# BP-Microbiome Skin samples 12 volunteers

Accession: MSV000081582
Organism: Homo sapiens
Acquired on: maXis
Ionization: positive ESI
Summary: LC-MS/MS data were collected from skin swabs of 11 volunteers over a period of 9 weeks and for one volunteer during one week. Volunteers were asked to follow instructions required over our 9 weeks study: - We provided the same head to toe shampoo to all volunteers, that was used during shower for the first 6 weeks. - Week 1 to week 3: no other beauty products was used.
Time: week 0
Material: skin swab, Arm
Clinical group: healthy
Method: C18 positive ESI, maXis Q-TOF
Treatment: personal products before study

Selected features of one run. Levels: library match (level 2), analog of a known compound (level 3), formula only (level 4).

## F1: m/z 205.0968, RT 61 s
strong (>30%): 188.0707 [C11H10NO2+ (loss of NH3)]
medium (5-30%): 205.0971 [C11H13N2O2+ precursor] 189.0727 186.0784 159.0905 [C10H11N2+ (loss of CH2O2)] 147.0616 146.0590 [C9H8NO+ (loss of C2H5NO)] 144.0833 132.0810 [C9H10N+ (loss of C2H3NO2)] 114.0538
Assignment: Formula C11H12N2O2, ion [M+H]+. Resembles Tryptophan (NC(Cc1c[nH]c2ccccc12)C(=O)O) but not peak for peak; possibly an isomer. Alternative with the same formula: O=C(O)CNCc1c[nH]c2ccccc12.

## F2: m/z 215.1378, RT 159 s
strong (>30%): 215.1378 [C10H19N2O3+ precursor] 197.1274 [C10H17N2O2+ (loss of H2O)] 173.1331 172.1318 [C9H18NO2+ (loss of HNCO)] 155.1244 154.1218 [C9H16NO+ (loss of CH3NO2)]
medium (5-30%): 138.1029 99.0777 95.0853 [C7H11+ (loss of C3H8N2O3)] 91.0551 [C7H7+ (loss of C3H12N2O3)]
Assignment: Ion C10H19N2O3+, likely [M+H]+ of C10H18N2O3; structure open.
Ranked candidates for C10H18N2O3 [M+H]+: Dethiobiotin, CC1NC(=O)NC1CCCCCC(=O)O 37%; 2-[1-[(carbamoylamino)methyl]cyclohexyl]acetic acid, NC(=O)NCC1(CC(=O)O)CCCCC1 16%; other 47%

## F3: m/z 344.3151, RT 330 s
strong (>30%): 344.3135 [C20H42NO3+ precursor] 308.2949 [C20H38NO+ (loss of 2 H2O)]
medium (5-30%): 327.3080 326.3062 [C20H40NO2+ (loss of H2O)] 309.2957 290.2850 [C20H36N+ (loss of 3 H2O)] 278.2841 [C19H36N+ (loss of CH6O3)] 250.1540 95.0847 [C7H11+] 84.0806 [C5H10N+]
Assignment: The ion is C20H42NO3+.

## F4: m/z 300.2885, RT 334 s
strong (>30%): 283.2801 282.2779 [C18H36NO+ (loss of H2O)]
medium (5-30%): 298.6964 274.8835 253.2762 252.2687 [C17H34N+ (loss of CH4O2)] 247.2289 153.1251 143.0723 135.1181 [C10H15+ (loss of C8H23NO2)]
Assignment: The ion is C18H38NO2+.

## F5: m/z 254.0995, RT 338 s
strong (>30%): 172.0981 [C8H14NO3+ (loss of C2H3NaO2)]
medium (5-30%): 254.1017 [C10H17NNaO5+ precursor] 239.1457 237.2146 181.1629 174.1024 158.0720 151.1000 96.9190 87.0428 [C4H7O2+ (loss of C6H10NNaO3)]
Assignment: Ion C10H17NNaO5+, likely [M+Na]+ of C10H17NO5; structure open. Another ion of the same compound would help confirm this.

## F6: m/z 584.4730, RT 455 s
strong (>30%): 584.4735 [C30H66NO9+ precursor] 567.4461 [C30H63O9+ (loss of NH3)]
medium (5-30%): 568.4522 371.2257 [C16H35O9+] 221.1355 177.1131 [C8H17O4+] 133.0848 [C6H13O3+] 113.1313 [C8H17+] 89.0590 [C4H9O2+]
weak (<5%): 97.1012 [C7H13+]
Assignment: Ion C30H66NO9+, likely [M+NH4]+ of C30H62O9; structure open.
Ranked candidates for C30H62O9 [M+NH4]+: CCCCCCCCCCCCCCOCCOCCOCCOCCOCCOCCOCCOCCO 51%; other 49%
